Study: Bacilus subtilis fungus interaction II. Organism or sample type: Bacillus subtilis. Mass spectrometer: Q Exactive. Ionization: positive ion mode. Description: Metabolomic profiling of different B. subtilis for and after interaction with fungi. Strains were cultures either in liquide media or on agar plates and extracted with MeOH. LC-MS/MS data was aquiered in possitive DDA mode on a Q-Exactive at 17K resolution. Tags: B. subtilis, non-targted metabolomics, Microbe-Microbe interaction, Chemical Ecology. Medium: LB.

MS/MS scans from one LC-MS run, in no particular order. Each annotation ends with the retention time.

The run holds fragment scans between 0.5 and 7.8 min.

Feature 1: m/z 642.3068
m/z 86.097=30 "C5H12N+" | 116.071=6 "C5H10NO2+" | 167.082=17 "C8H11N2O2+" | 184.108=16 "C8H14N3O2+" | 195.077=7 "C9H11N2O3+" | 196.060=6 "C9H10NO4+" | 212.103=100 "C9H14N3O3+" | 213.087=10 "C9H13N2O4+" | 230.114=7 "C9H16N3O4+" | 327.166=61
Assignment: Ion formula C27H44N7O11+; adduct and structure open. Class: Polypeptides. Estimated probability 0.99. RT 1.89 min.

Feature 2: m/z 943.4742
m/z 86.097=10 "C5H12N+" | 127.087=10 "C6H11N2O+" | 155.082=54 "C7H11N2O2+" | 186.124=14 "C8H16N3O2+" | 256.129=14 "C11H18N3O4+" | 284.124=100 "C12H18N3O5+" | 369.214=20 | 397.209=31 | 496.277=8 | 730.363=28
Assignment: Likely formula C20H33N5O8 ([2M+H]+, ion C40H67N10O16+). Another ion of the same compound would help confirm this. Estimated probability 0.90. RT 2.10 min.

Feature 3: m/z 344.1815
m/z 84.081=5 "C5H10N+" | 118.086=9 "C5H12NO2+" | 129.102=7 "C6H13N2O+" | 183.113=24 "C9H15N2O2+" | 199.108=100 "C9H15N2O3+" | 227.103=94 "C10H15N2O4+" | 229.118=51 "C10H17N2O4+" | 247.132=9 | 326.171=6 "C15H24N3O5+ loss of H2O" | 344.182=50 "C15H26N3O6+ precursor"
Assignment: Ion formula C15H26N3O6+; adduct and structure open. Class: Carboxylic acids and derivatives. Estimated probability 1.00. RT 1.99 min.

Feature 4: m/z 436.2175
m/z 110.071=20 "C5H8N3+" | 155.093=5 "C6H11N4O+" | 211.105=13 "C8H16N2NaO3+" | 266.127=6 "C13H18N2O4+•" | 288.109=6 "C13H17N2NaO4+•" | 308.158=31 | 323.146=5 "C15H24NaO6+" | 391.196=29 "C17H28N4NaO5+ loss of CH3NO" | 419.191=10 "C18H28N4NaO6+ loss of NH3" | 436.217=100 "C18H31N5NaO6+ precursor"
Assignment: Likely formula C18H31N5O6 ([M+Na]+, ion C18H31N5NaO6+). Estimated probability 0.94. RT 1.12 min.
Chance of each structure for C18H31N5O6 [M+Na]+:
- CC(C)CC(N)C(=O)NCC(=O)N1CCCC1C(=O)NC(CCC(N)=O)C(=O)O (in silico): 0.07
- CCC(C)C(N)C(=O)NCC(=O)N1CCCC1C(=O)NC(CCC(N)=O)C(=O)O (in silico): 0.03
- something else: 0.90

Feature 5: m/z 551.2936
m/z 86.097=19 "C5H12N+" | 110.071=100 "C5H8N3+" | 155.093=40 "C6H11N4O+" | 249.098=34 "C11H13N4O3+" | 266.125=49 | 299.171=21 "C13H23N4O4+" | 323.146=18 "C13H19N6O4+" | 408.235=18 "C18H30N7O4+" | 436.231=52 "C19H30N7O5+" | 551.294=38 "C24H39N8O7+ precursor"
Assignment: Likely formula C24H38N8O7 ([M+H]+, ion C24H39N8O7+). Class: Polypeptides. Estimated probability 1.00. RT 1.51 min.
Chance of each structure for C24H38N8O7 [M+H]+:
- CCC(C)C(NC(=O)CNC(=O)C(CCC(N)=O)NC(=O)C(N)Cc1cnc[nH]1)C(=O)N1CCCC1C(=O)O (in silico): 0.07
- CC(C)CC(NC(=O)CNC(=O)C(CCC(N)=O)NC(=O)C(N)Cc1cnc[nH]1)C(=O)N1CCCC1C(=O)O (in silico): 0.05
- something else: 0.88

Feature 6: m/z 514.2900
m/z 86.097=32 "C5H12N+" | 155.082=91 "C7H11N2O2+" | 169.134=59 "C9H17N2O+" | 187.071=30 "C7H11N2O4+" | 197.129=55 "C10H17N2O2+" | 243.134=42 "C11H19N2O4+" | 284.124=80 "C12H18N3O5+" | 383.193=36 "C17H27N4O6+" | 415.219=94 "C18H31N4O7+ loss of C5H9NO" | 514.289=100 "C23H40N5O8+ precursor"
Assignment: Likely formula C23H39N5O8 ([M+H]+, ion C23H40N5O8+). Estimated probability 0.94. RT 1.99 min.

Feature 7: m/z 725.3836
m/z 86.097=15 "C5H12N+" | 167.082=15 "C8H11N2O2+" | 183.149=74 "C10H19N2O+" | 195.076=16 "C9H11N2O3+" | 211.144=43 "C11H19N2O2+" | 212.103=98 "C9H14N3O3+" | 286.176=100 "C13H24N3O4+" | 309.155=14 | 422.240=14 | 497.272=68
Assignment: Likely formula C32H52N8O11 ([M+H]+, ion C32H53N8O11+). Class: Polypeptides. Estimated probability 0.97. RT 2.37 min.

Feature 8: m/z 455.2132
m/z 84.045=37 "C4H6NO+" | 86.096=18 "C5H12N+" | 102.055=74 "C4H8NO2+" | 118.086=25 "C5H12NO2+" | 129.103=11 "C6H13N2O+" | 181.097=61 "C9H13N2O2+" | 183.113=91 "C9H15N2O2+" | 209.092=44 "C10H13N2O3+" | 229.118=100 "C10H17N2O4+" | 338.135=33 "C15H20N3O6+"
Assignment: Ion formula C20H31N4O8+; adduct and structure open. Estimated probability 0.93. RT 1.98 min.

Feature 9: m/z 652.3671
m/z 86.097=15 "C5H12N+" | 180.113=8 "C9H14N3O+" | 208.108=27 "C10H14N3O2+" | 217.119=56 "C9H17N2O4+" | 276.170=13 "C15H22N3O2+" | 314.171=100 "C14H24N3O5+" | 322.176=15 "C16H24N3O4+" | 339.203=14 | 634.357=21 "C30H48N7O8+ loss of H2O" | 652.370=13 "C30H50N7O9+ precursor"
Assignment: Likely formula C30H49N7O9 ([M+H]+, ion C30H50N7O9+). Estimated probability 0.98. RT 2.02 min.
Chance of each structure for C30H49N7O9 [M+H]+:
- CC(C)CC(NC(=O)C1CCCN1C(=O)C(N)CCC(N)=O)C(=O)N1CCCC1C(=O)N1CCCC1C(=O)NC(C(=O)O)C(C)O (in silico): 0.16
- something else: 0.84

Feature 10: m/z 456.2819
m/z 101.071=33 "C4H9N2O+" | 115.087=30 "C5H11N2O+" | 169.134=36 "C9H17N2O+" | 197.129=53 "C10H17N2O2+" | 226.119=81 "C10H16N3O3+" | 242.150=63 "C11H20N3O3+" | 243.134=44 "C11H19N2O4+" | 260.160=22 "C11H22N3O4+" | 357.214=100 "C16H29N4O5+ loss of C5H9NO" | 456.282=63 "C21H38N5O6+ precursor"
Assignment: Likely formula C21H37N5O6 ([M+H]+, ion C21H38N5O6+). Estimated probability 1.00. RT 2.15 min.
Chance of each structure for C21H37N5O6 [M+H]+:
- CC(C)CC(NC(=O)C(CCC(N)=O)NC(=O)C1CCCN1C(=O)C(N)C(C)C)C(=O)O (in silico): 0.15
- CCC(C)C(NC(=O)C(CCC(N)=O)NC(=O)C1CCCN1C(=O)C(N)C(C)C)C(=O)O (in silico): 0.05
- something else: 0.80

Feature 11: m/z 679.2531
m/z 110.071=3 "C5H8N3+" | 128.032=4 "C3H7NNaO3+" | 219.111=4 "C10H16N2NaO2+" | 225.083=3 "C5H13N4O6+" | 249.048=8 "C9H10N2NaO5+" | 324.154=15 "C13H23N3NaO5+" | 354.127=4 | 453.197=21 | 550.213=17 "C22H33N5NaO10+" | 679.254=100 "C27H40N6NaO13+ precursor"
Assignment: Likely formula C27H40N6O13 ([M+Na]+, ion C27H40N6NaO13+). Estimated probability 0.94. RT 1.76 min.

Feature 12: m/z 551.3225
m/z 86.097=19 "C5H12N+" | 116.071=15 "C5H10NO2+" | 181.097=9 "C9H13N2O2+" | 208.108=33 "C10H14N3O2+" | 213.124=100 "C10H17N2O3+" | 276.171=13 "C15H22N3O2+" | 322.176=18 "C16H24N3O4+" | 339.203=23 "C16H27N4O4+" | 533.310=24 "C26H41N6O6+ loss of H2O" | 551.324=10 "C26H43N6O7+ precursor"
Assignment: Likely formula C26H42N6O7 ([M+H]+, ion C26H43N6O7+). Class: Polypeptides. Estimated probability 0.99. RT 1.74 min.
Chance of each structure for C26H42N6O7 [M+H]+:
- CC(C)CC(NC(=O)C1CCCN1C(=O)C(N)CCC(N)=O)C(=O)N1CCCC1C(=O)N1CCCC1C(=O)O (in silico): 0.08
- CCC(C)C(NC(=O)C(CCC(N)=O)NC(=O)C1CCCN1)C(=O)N1CCCC1C(=O)N1CCCC1C(=O)O (in silico): 0.03
- CCC(C)C(NC(=O)C1CCCN1C(=O)C(N)CCC(N)=O)C(=O)N1CCCC1C(=O)N1CCCC1C(=O)O (in silico): 0.03
- something else: 0.86

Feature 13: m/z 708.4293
m/z 169.134=33 "C9H17N2O+" | 197.129=48 "C10H17N2O2+" | 213.123=100 "C10H17N2O3+" | 296.197=25 "C15H26N3O3+" | 298.176=63 "C14H24N3O4+" | 397.245=62 | 428.214=43 "C18H30N5O7+" | 429.217=27 | 430.220=29 | 496.313=72 "C24H42N5O6+"
Assignment: Likely formula C34H57N7O9 ([M+H]+, ion C34H58N7O9+). Class: Polypeptides. Estimated probability 0.97. RT 2.26 min.
Chance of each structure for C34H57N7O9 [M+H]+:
- CC(C)C(NC(=O)C(NC(=O)C1CCCN1C(=O)C(N)C(C)O)C(C)C)C(=O)NC(C(=O)N1CCCC1C(=O)N1CCCC1C(=O)O)C(C)C: 0.49
- something else: 0.51

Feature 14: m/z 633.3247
m/z 84.045=46 "C4H6NO+" | 86.097=27 "C5H12N+" | 101.071=100 "C4H9N2O+" | 120.081=64 "C8H10N+" | 148.061=16 "C5H10NO4+" | 233.165=51 "C14H21N2O+" | 245.113=83 "C10H17N2O5+" | 261.160=25 "C15H21N2O2+" | 355.162=15 "C15H23N4O6+" | 389.219=24
Assignment: Likely formula C30H44N6O9 ([M+H]+, ion C30H45N6O9+). Estimated probability 0.99. RT 2.07 min.
Chance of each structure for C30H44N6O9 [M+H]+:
- CC(C)CC(NC(=O)C(N)Cc1ccccc1)C(=O)NC(CCC(N)=O)C(=O)N1CCCC1C(=O)NC(CCC(=O)O)C(=O)O (in silico): 0.19
- something else: 0.81

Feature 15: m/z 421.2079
m/z 120.081=22 "C8H10N+" | 141.102=100 "C7H13N2O+" | 157.097=24 "C7H13N2O2+" | 166.086=35 "C9H12NO2+" | 169.097=70 "C8H13N2O2+" | 185.092=37 "C8H13N2O3+" | 235.108=30 "C12H15N2O3+" | 253.118=45 "C12H17N2O4+" | 350.171=51 "C17H24N3O5+ loss of C3H5NO" | 421.207=35 "C20H29N4O6+ precursor"
Assignment: Likely formula C20H28N4O6 ([M+H]+, ion C20H29N4O6+). Estimated probability 1.00. RT 1.94 min.
Chance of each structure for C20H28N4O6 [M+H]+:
- CC(N)C(=O)N1CCCC1C(=O)NC(CO)C(=O)NC(Cc1ccccc1)C(=O)O (in silico): 0.22
- something else: 0.78

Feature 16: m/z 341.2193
m/z 84.081=32 "C5H10N+" | 98.060=12 "C5H8NO+" | 126.055=12 "C6H8NO2+" | 129.102=33 "C6H13N2O+" | 130.086=15 "C6H12NO2+" | 147.113=33 "C6H15N2O2+" | 195.113=8 "C10H15N2O2+" | 226.155=25 "C11H20N3O2+" | 244.166=92 "C11H22N3O3+ loss of C5H7NO" | 341.219=100 "C16H29N4O4+ precursor"
Assignment: Ion formula C16H29N4O4+; adduct and structure open. Class: Polypeptides. Estimated probability 1.00. RT 1.61 min.

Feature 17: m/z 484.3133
m/z 86.097=19 "C5H12N+" | 127.087=62 "C6H11N2O+" | 155.082=77 "C7H11N2O2+" | 185.165=24 "C10H21N2O+" | 213.160=11 "C11H21N2O2+" | 215.139=100 "C10H19N2O3+" | 226.155=6 "C11H20N3O2+" | 254.150=8 "C12H20N3O3+" | 272.160=95 "C12H22N3O4+" | 484.313=14 "C23H42N5O6+ precursor"
Assignment: Likely formula C23H41N5O6 ([M+H]+, ion C23H42N5O6+). Class: Polypeptides. Estimated probability 0.97. RT 2.19 min.
Chance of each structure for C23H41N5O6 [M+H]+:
- CC(C)CC(NC(=O)C(N)C(C)C)C(=O)NCC(=O)N1CCCC1C(=O)NC(C(=O)O)C(C)C: 0.47
- CCC(C)C(NC(=O)C(N)C(C)C)C(=O)NCC(=O)N1CCCC1C(=O)NC(C(=O)O)C(C)C (in silico): 0.04
- CCC(C)C(N)C(=O)NC(C(=O)NCC(=O)N1CCCC1C(=O)NC(C(=O)O)C(C)C)C(C)C (in silico): 0.04
- something else: 0.45

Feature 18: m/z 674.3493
m/z 147.077=25 "C5H11N2O3+" | 233.129=15 "C13H17N2O2+" | 244.129=100 | 333.190=15 | 504.246=13 | 573.301=11 | 612.351=21 "C29H47N7NaO6+ loss of CH2O3" | 656.339=28 "C30H47N7NaO8+ loss of H2O" | 657.323=30 "C30H46N6NaO9+ loss of NH3" | 674.349=100 "C30H49N7NaO9+ precursor"
Assignment: Likely formula C30H49N7O9 ([M+Na]+, ion C30H49N7NaO9+). Class: Polypeptides. Another ion of the same compound would help confirm this. Estimated probability 0.91. RT 1.71 min.

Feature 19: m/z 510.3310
m/z 86.096=5 "C5H12N+" | 110.071=9 "C5H8N3+" | 116.071=13 "C5H10NO2+" | 171.149=12 "C9H19N2O+" | 197.128=6 "C10H17N2O2+" | 199.144=15 "C10H19N2O2+" | 213.123=100 "C10H17N2O3+" | 223.156=8 "C11H19N4O+" | 382.174=5 "C16H24N5O6+" | 465.210=5
Assignment: Likely formula C25H43N5O6 ([M+H]+, ion C25H44N5O6+). Class: Polypeptides. Estimated probability 0.94. RT 1.96 min.
Chance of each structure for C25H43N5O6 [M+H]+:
- CC(C)C(N)C(=O)NC(C(=O)NC(C(=O)N1CCCC1C(=O)N1CCCC1C(=O)O)C(C)C)C(C)C: 0.49
- CC(C)C(N)C(=O)NC(C(=O)N1CCCC1C(=O)NC(C(=O)N1CCCC1C(=O)O)C(C)C)C(C)C: 0.03
- something else: 0.48

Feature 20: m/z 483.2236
m/z 138.053=5 "C5H9NNaO2+" | 229.062=19 | 251.137=4 "C11H20N2NaO3+" | 269.092=3 | 273.088=12 | 326.114=30 "C12H21N3NaO4S+" | 370.141=30 "C14H25N3NaO5S+" | 382.177=2 "C16H29N3NaO4S+" | 439.199=22 "C18H32N4NaO5S+ loss of C2H4O" | 483.225=100 "C20H36N4NaO6S+ precursor"
Assignment: Likely formula C20H36N4O6S ([M+Na]+, ion C20H36N4NaO6S+). Estimated probability 0.99. RT 2.23 min.
Chance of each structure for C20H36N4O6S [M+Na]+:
- CSCCC(NC(=O)C(N)C(C)O)C(=O)N1CCCC1C(=O)NC(CC(C)C)C(=O)O (in silico): 0.06
- CCC(C)C(NC(=O)C1CCCN1C(=O)C(CCSC)NC(=O)C(N)C(C)O)C(=O)O (in silico): 0.05
- something else: 0.89

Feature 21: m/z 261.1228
m/z 84.045=14 "C4H6NO+" | 86.097=38 "C5H12N+" | 98.060=11 "C5H8NO+" | 107.049=27 "C7H7O+" | 132.102=25 | 136.076=88 "C8H10NO+" | 154.074=7 | 155.082=19 "C7H11N2O2+" | 233.129=12 "C13H17N2O2+ loss of CO" | 261.123=100 "C14H17N2O3+ precursor"
Assignment: Ion formula C14H17N2O3+; adduct and structure open. Class: Carboxylic acids and derivatives. Estimated probability 1.00. RT 1.11 min.

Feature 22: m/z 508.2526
m/z 86.097=15 "C5H12N+" | 110.071=100 "C5H8N3+" | 209.104=9 "C9H13N4O2+" | 227.114=23 "C9H15N4O3+" | 391.209=15 "C18H27N6O4+" | 419.204=14 "C19H27N6O5+ loss of C3H7NO2" | 508.252=46 "C22H34N7O7+ precursor"
Assignment: Likely formula C22H33N7O7 ([M+H]+, ion C22H34N7O7+). Estimated probability 0.96. RT 1.61 min.
Chance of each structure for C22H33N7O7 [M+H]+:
- CCC(C)C(NC(=O)CNC(=O)C1CCC(=O)N1)C(=O)NC(Cc1cnc[nH]1)C(=O)NC(C)C(=O)O (in silico): 0.21
- something else: 0.79

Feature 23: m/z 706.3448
m/z 84.081=30 "C5H10N+" | 86.096=25 "C5H12N+" | 127.087=77 "C6H11N2O+" | 129.102=43 "C6H13N2O+" | 130.086=27 "C6H12NO2+" | 147.113=42 "C6H15N2O2+" | 175.090=64 "C7H15N2OS+" | 203.085=39 | 260.197=40 "C12H26N3O3+" | 706.346=100 "C29H52N7O11S+ precursor"
Assignment: Likely formula C29H51N7O11S ([M+H]+, ion C29H52N7O11S+). Class: Polypeptides. Estimated probability 0.97. RT 1.45 min.

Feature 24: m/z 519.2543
m/z 195.074=3 "C7H12N2NaO3+" | 262.152=19 "C12H21N3NaO2+" | 290.147=4 | 308.158=8 | 359.206=4 | 404.227=8 "C18H31N5NaO4+" | 405.211=19 | 430.243=77 "C20H33N5NaO4+ loss of C2H3NO3" | 502.228=57 "C22H33N5NaO7+ loss of NH3" | 519.254=100 "C22H36N6NaO7+ precursor"
Assignment: Likely formula C22H36N6O7 ([M+Na]+, ion C22H36N6NaO7+). Class: Polypeptides. Estimated probability 0.99. RT 1.63 min.
Chance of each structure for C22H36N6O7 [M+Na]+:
- CCC(C)C(NC(=O)C1CCCN1C(=O)CN)C(=O)N1CCCC1C(=O)NC(CC(N)=O)C(=O)O: 0.08
- CC(C)CC(NC(=O)C1CCCN1C(=O)CN)C(=O)N1CCCC1C(=O)NC(CC(N)=O)C(=O)O (in silico): 0.03
- something else: 0.89

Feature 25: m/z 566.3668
m/z 84.081=24 "C5H10N+" | 115.087=21 "C5H11N2O+" | 198.124=15 "C9H16N3O2+" | 226.119=100 "C10H16N3O3+" | 313.259=15 "C16H33N4O2+" | 339.203=76 "C16H27N4O4+" | 422.277=22 "C21H36N5O4+" | 538.372=19 "C26H48N7O5+ loss of CO" | 549.340=18 "C27H45N6O6+ loss of NH3" | 566.367=28 "C27H48N7O6+ precursor"
Assignment: Likely formula C27H47N7O6 ([M+H]+, ion C27H48N7O6+). Class: Carboxylic acids and derivatives. Estimated probability 0.98. RT 1.85 min.

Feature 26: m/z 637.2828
m/z 141.102=10 "C7H13N2O+" | 157.097=41 "C7H13N2O2+" | 166.086=16 "C9H12NO2+" | 171.077=11 "C7H11N2O3+" | 185.092=54 "C8H13N2O3+" | 189.087=11 "C7H13N2O4+" | 217.082=38 "C8H13N2O5+" | 253.118=31 "C12H17N2O4+" | 350.171=100 "C17H24N3O5+" | 421.209=13
Assignment: Likely formula C28H40N6O11 ([M+H]+, ion C28H41N6O11+). Estimated probability 0.99. RT 2.08 min.
Chance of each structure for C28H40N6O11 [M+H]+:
- CC(NC(=O)C(CC(=O)O)NC(=O)C(N)C(C)O)C(=O)N1CCCC1C(=O)NC(CO)C(=O)NC(Cc1ccccc1)C(=O)O (in silico): 0.10
- something else: 0.90

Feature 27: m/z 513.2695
m/z 138.053=10 "C5H9NNaO2+" | 158.058=3 "C8H9NNaO+" | 169.134=3 "C9H17N2O+" | 197.129=2 "C10H17N2O2+" | 204.063=3 "C9H11NNaO3+" | 251.135=3 "C8H19N4O5+" | 303.131=22 | 400.185=43 "C19H27N3NaO5+" | 513.269=100 "C25H38N4NaO6+ precursor"
Assignment: Likely formula C25H38N4O6 ([M+Na]+, ion C25H38N4NaO6+). Class: Carboxylic acids and derivatives. Estimated probability 0.98. RT 2.34 min.
Chance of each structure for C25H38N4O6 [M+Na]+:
- tyrosyl-l-valyl-l-prolyl-l-leucine, CC(C)CC(NC(=O)C1CCCN1C(=O)C(NC(=O)C(N)Cc1ccc(O)cc1)C(C)C)C(=O)O: 0.20
- CCC(C)C(NC(=O)C1CCCN1C(=O)C(NC(=O)C(N)Cc1ccc(O)cc1)C(C)C)C(=O)O (in silico): 0.03
- something else: 0.77

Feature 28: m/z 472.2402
m/z 84.081=13 "C5H10N+" | 86.097=21 "C5H12N+" | 115.087=54 "C5H11N2O+" | 118.086=19 "C5H12NO2+" | 129.102=21 "C6H13N2O+" | 198.124=21 "C9H16N3O2+" | 226.119=100 "C10H16N3O3+" | 355.161=30 "C15H23N4O6+" | 357.177=16 "C15H25N4O6+" | 472.237=34 "C20H34N5O8+ precursor"
Assignment: Likely formula C20H33N5O8 ([M+H]+, ion C20H34N5O8+). Class: Carboxylic acids and derivatives. Estimated probability 0.99. RT 2.16 min.
Chance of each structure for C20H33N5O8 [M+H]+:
- CC(C)C(NC(=O)C(CCC(=O)O)NC(=O)C(CCC(N)=O)NC(=O)C1CCCN1)C(=O)O (in silico): 0.17
- something else: 0.83

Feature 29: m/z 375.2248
m/z 84.081=27 "C5H10N+" | 86.096=86 "C5H12N+" | 129.102=100 "C6H13N2O+" | 143.118=17 "C7H15N2O+" | 157.097=29 "C7H13N2O2+" | 171.113=64 "C8H15N2O2+" | 205.118=36 "C8H17N2O4+" | 225.160=22 "C12H21N2O2+" | 270.181=24 "C13H24N3O3+" | 375.225=25 "C16H31N4O6+ precursor"
Assignment: Likely formula C16H30N4O6 ([M+H]+, ion C16H31N4O6+). Class: Polypeptides. Estimated probability 1.00. RT 1.16 min.
Chance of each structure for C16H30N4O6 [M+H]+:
- CCC(C)C(N)C(=O)NCC(=O)NC(C(=O)NC(CO)C(=O)O)C(C)C (in silico): 0.06
- CC(C)CC(N)C(=O)NCC(=O)NC(C(=O)NC(CO)C(=O)O)C(C)C (in silico): 0.05
- something else: 0.89

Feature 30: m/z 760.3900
m/z 120.081=9 "C8H10N+" | 141.103=6 "C7H13N2O+" | 169.097=9 "C8H13N2O2+" | 173.129=13 "C8H17N2O2+" | 201.123=9 "C9H17N2O3+" | 217.134=22 "C13H17N2O+" | 245.113=100 "C10H17N2O5+" | 489.234=16 | 516.279=5 | 560.272=5 "C27H38N5O8+"
Assignment: Likely formula C36H53N7O11 ([M+H]+, ion C36H54N7O11+). Class: Polypeptides. Estimated probability 0.92. RT 2.38 min.
